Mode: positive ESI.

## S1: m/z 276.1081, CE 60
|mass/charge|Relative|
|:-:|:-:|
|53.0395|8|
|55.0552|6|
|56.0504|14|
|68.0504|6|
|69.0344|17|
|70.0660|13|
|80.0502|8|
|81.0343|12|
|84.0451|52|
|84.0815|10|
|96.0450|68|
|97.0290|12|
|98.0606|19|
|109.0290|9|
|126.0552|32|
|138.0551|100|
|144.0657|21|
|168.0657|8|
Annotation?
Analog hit: N-Acetylmuramic Acid | CC(O)=NC1C(O)OC(CO)C(O)C1OC(C)C(=O)O | [M+H]+ | delta -18.0106 | -H2O. That gives C11H18NO7+. Suggests water lost: an anhydro form, or an in-source dehydration ion of the same compound. The link is tentative. Retention 2.5 min.
Peak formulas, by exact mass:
53.0395 = C4H5+
55.0552 = C4H7+
56.0504 = C3H6N+
68.0504 = C4H6N+
69.0344 = C4H5O+
70.0660 = C4H8N+
80.0502 = C5H6N+
81.0343 = C5H5O+
84.0451 = C4H6NO+
96.0450 = C5H6NO+
97.0290 = C5H5O2+
98.0606 = C5H8NO+
109.0290 = C6H5O2+
126.0552 = C6H8NO2+
138.0551 = C7H8NO2+
144.0657 = C6H10NO3+

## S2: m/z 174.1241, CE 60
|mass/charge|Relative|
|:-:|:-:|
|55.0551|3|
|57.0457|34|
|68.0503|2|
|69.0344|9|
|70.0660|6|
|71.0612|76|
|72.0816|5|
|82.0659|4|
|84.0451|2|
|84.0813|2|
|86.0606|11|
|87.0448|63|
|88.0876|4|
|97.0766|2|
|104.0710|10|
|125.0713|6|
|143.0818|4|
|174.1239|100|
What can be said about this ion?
C7H16N3O2+; most likely C7H15N3O2 as [M+H]+. No structure assigned. (p = 0.97). Retention 2.5 min.
Chance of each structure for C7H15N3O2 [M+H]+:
CN=C(NC)NCCCC(=O)O (in silico) 0.21
other 0.79
Peak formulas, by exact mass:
55.0551 = C4H7+
57.0457 = C2H5N2+
69.0344 = C4H5O+
70.0660 = C4H8N+
71.0612 = C3H7N2+
72.0816 = C4H10N+
82.0659 = C5H8N+ (loss of C2H8N2O2)
86.0606 = C4H8NO+ (loss of C3H8N2O)
87.0448 = C4H7O2+ (loss of C3H9N3)
88.0876 = C3H10N3+ (loss of C4H6O2)
104.0710 = C4H10NO2+ (loss of C3H6N2)
125.0713 = C6H9N2O+ (loss of CH7NO)
143.0818 = C6H11N2O2+ (loss of CH5N)
174.1239 = C7H16N3O2+ (precursor)

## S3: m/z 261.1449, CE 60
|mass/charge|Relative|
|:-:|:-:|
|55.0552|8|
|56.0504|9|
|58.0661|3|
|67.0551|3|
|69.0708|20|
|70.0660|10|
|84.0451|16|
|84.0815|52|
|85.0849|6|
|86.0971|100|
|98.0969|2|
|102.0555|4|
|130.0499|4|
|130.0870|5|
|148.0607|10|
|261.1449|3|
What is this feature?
C11H20N2O5, [M+H]+: Leu-Glu or an isomer (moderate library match). CC(C)CC(N)C(=O)NC(CCC(=O)O)C(=O)O. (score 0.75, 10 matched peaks). Retention 2.5 min.
Peak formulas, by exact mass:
69.0708 = C5H9+
70.0660 = C4H8N+
84.0451 = C4H6NO+
84.0815 = C5H10N+
86.0971 = C5H12N+
102.0555 = C4H8NO2+
130.0499 = C5H8NO3+
130.0870 = C6H12NO2+
148.0607 = C5H10NO4+
261.1449 = C11H21N2O5+ (precursor)

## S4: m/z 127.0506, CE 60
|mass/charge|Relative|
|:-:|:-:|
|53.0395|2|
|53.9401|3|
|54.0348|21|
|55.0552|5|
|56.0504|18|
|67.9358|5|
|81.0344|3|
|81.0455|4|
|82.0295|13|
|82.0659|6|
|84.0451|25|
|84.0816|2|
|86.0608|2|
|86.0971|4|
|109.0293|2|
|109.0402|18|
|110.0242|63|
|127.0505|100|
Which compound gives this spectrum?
[M+H]+, C5H6N2O2, Cc1c[nH]c(=O)[nH]c1=O, Thymine [level 2]. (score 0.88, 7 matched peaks). Retention 2.6 min.
Peak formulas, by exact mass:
54.0348 = C3H4N+ (loss of C2H3NO2)
56.0504 = C3H6N+ (loss of C2HNO2)
81.0455 = C4H5N2+ (loss of CH2O2)
82.0295 = C4H4NO+ (loss of CH3NO)
84.0451 = C4H6NO+ (loss of HNCO)
109.0402 = C5H5N2O+ (loss of H2O)
110.0242 = C5H4NO2+ (loss of NH3)
127.0505 = C5H7N2O2+ (precursor)

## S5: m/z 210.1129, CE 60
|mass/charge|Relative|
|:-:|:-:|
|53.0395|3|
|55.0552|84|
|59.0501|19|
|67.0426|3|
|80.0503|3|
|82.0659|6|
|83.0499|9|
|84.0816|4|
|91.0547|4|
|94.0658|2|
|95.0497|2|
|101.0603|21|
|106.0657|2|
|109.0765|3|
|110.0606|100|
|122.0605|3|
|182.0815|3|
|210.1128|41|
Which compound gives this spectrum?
Composition C11H16NO3+; not identified further. (p = 0.91). Retention 2.6 min.
Peak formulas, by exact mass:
55.0552 = C4H7+
59.0501 = C3H7O+
82.0659 = C5H8N+
83.0499 = C5H7O+
84.0816 = C5H10N+
91.0547 = C7H7+
101.0603 = C5H9O2+
110.0606 = C6H8NO+
210.1128 = C11H16NO3+ (precursor)

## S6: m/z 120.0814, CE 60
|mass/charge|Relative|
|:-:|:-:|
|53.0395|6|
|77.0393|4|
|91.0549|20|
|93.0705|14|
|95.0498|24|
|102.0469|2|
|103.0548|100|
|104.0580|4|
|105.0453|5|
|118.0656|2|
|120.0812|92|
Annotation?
Composition C8H10N+; not identified further. May be an in-source fragment. (p = 1.00). Retention 2.7 min.
Peak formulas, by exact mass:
53.0395 = C4H5+ (loss of C4H5N)
91.0549 = C7H7+ (loss of CH3N)
93.0705 = C7H9+ (loss of HCN)
103.0548 = C8H7+ (loss of NH3)
120.0812 = C8H10N+ (precursor)

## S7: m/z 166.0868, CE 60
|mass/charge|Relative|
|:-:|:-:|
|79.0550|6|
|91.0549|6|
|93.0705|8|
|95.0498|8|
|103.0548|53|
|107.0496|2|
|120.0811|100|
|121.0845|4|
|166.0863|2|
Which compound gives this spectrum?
Level 2: Phenylalanine | C9H11NO2 | [M+H]+ | NC(Cc1ccccc1)C(=O)O. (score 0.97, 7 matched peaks). Retention 2.7 min.
Peak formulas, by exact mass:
79.0550 = C6H7+ from *c1ccccc1
91.0549 = C7H7+ benzyl/tropylium
93.0705 = C7H9+ from *Cc1ccccc1
95.0498 = C6H7O+ (loss of C3H5NO)
103.0548 = C8H7+ (loss of CH5NO2)
107.0496 = C7H7O+ (loss of C2H5NO)
120.0811 = C8H10N+ phenylalanine immonium
166.0863 = C9H12NO2+ (precursor)

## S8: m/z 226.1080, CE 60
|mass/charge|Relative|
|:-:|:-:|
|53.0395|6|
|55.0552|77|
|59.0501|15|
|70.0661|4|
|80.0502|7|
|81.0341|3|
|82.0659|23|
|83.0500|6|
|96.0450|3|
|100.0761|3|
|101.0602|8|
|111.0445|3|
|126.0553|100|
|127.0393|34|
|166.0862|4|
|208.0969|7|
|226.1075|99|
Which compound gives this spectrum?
Composition C11H16NO4+; not identified further. (p = 0.99). Retention 2.7 min.
Peak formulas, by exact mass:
53.0395 = C4H5+
55.0552 = C4H7+
59.0501 = C3H7O+
80.0502 = C5H6N+
82.0659 = C5H8N+
83.0500 = C5H7O+
101.0602 = C5H9O2+
126.0553 = C6H8NO2+
127.0393 = C6H7O3+ (loss of C5H9NO)
226.1075 = C11H16NO4+ (precursor)

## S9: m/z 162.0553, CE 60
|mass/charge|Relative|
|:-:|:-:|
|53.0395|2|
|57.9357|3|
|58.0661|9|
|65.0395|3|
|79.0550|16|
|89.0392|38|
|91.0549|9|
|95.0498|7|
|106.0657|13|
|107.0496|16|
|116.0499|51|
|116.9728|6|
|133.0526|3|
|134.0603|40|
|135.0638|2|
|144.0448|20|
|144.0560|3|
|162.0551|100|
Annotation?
C9H8NO2+; most likely C9H7NO2 as [M+H]+. No structure assigned. (p = 0.97). Retention 2.7 min.
Peak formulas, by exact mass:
53.0395 = C4H5+
65.0395 = C5H5+ (loss of C4H3NO2)
79.0550 = C6H7+ (loss of C3HNO2)
89.0392 = C7H5+ (loss of C2H3NO2)
91.0549 = C7H7+ (loss of C2HNO2)
95.0498 = C6H7O+ (loss of C3HNO)
106.0657 = C7H8N+ (loss of C2O2)
107.0496 = C7H7O+ (loss of C2HNO)
116.0499 = C8H6N+ (loss of CH2O2)
134.0603 = C8H8NO+ (loss of CO)
144.0448 = C9H6NO+ (loss of H2O)
162.0551 = C9H8NO2+ (precursor)

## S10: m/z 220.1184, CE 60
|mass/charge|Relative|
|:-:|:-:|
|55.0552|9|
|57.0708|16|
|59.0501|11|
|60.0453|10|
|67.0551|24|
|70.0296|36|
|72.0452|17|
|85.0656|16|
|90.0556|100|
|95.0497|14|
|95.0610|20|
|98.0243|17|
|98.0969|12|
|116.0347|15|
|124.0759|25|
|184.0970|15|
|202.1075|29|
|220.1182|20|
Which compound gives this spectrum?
C9H17NO5, [M+H]+: pantothenic acid or an isomer (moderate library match). CC(C)(CO)C(O)C(=O)NCCC(=O)O. Retention 2.7 min.
Peak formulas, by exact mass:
55.0552 = C4H7+
57.0708 = C4H9+
59.0501 = C3H7O+
60.0453 = C2H6NO+
67.0551 = C5H7+
70.0296 = C3H4NO+
72.0452 = C3H6NO+
85.0656 = C5H9O+
90.0556 = C3H8NO2+
95.0497 = C6H7O+
98.0243 = C4H4NO2+
116.0347 = C4H6NO3+
124.0759 = C7H10NO+ (loss of C2H8O4)
184.0970 = C9H14NO3+ (loss of 2 H2O)
202.1075 = C9H16NO4+ (loss of H2O)
220.1182 = C9H18NO5+ (precursor)

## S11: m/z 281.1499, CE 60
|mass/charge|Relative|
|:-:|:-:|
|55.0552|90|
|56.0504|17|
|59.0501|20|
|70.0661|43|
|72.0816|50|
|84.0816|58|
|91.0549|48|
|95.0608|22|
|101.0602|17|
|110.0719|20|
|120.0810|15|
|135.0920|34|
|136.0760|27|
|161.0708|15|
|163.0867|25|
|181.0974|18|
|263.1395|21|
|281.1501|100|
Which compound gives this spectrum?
Composition C14H21N2O4+; not identified further. Another ion of the same compound would help confirm this. (p = 0.96). Retention 2.7 min.
Peak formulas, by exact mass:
55.0552 = C4H7+
56.0504 = C3H6N+
59.0501 = C3H7O+
70.0661 = C4H8N+
72.0816 = C4H10N+
84.0816 = C5H10N+
91.0549 = C7H7+
95.0608 = C5H7N2+
101.0602 = C5H9O2+
120.0810 = C8H10N+
135.0920 = C8H11N2+
136.0760 = C8H10NO+
161.0708 = C9H9N2O+
163.0867 = C9H11N2O+
181.0974 = C9H13N2O2+
263.1395 = C14H19N2O3+ (loss of H2O)
281.1501 = C14H21N2O4+ (precursor)

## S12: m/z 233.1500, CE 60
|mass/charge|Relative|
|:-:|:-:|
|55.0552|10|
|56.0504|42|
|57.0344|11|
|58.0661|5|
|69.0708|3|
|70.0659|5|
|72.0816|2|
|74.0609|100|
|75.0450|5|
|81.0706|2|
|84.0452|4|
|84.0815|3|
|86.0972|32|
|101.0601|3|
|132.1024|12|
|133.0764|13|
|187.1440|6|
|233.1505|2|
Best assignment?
C10H21N2O4+; most likely C10H20N2O4 as [M+H]+. No structure assigned. Class: Carboxylic acids and derivatives. (p = 0.99). Retention 2.8 min.
Chance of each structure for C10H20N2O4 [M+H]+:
Threonylleucine, CC(C)CC(NC(=O)C(N)C(C)O)C(=O)O 0.08
Thr-Ile, CCC(C)C(NC(=O)C(N)C(C)O)C(=O)O 0.04
other 0.88
Peak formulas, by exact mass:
55.0552 = C4H7+
56.0504 = C3H6N+
57.0344 = C3H5O+
58.0661 = C3H8N+
70.0659 = C4H8N+
74.0609 = C3H8NO+
75.0450 = C3H7O2+
86.0972 = C5H12N+
132.1024 = C6H14NO2+
133.0764 = C8H9N2+
233.1505 = C10H21N2O4+ (precursor)

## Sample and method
Species: Rattus norvegicus
MS platform: Thermo Q Exactive Orbitrap
Health: healthy control
Material: feces
Treatment: normal saline (control)
Sample metadata: chromatography: Reversed phase; ACQUITY UPLC HSS T3 (100 x 2.1mm, 1.8um); sample source: normal saline; duration: 2 weeks
Project: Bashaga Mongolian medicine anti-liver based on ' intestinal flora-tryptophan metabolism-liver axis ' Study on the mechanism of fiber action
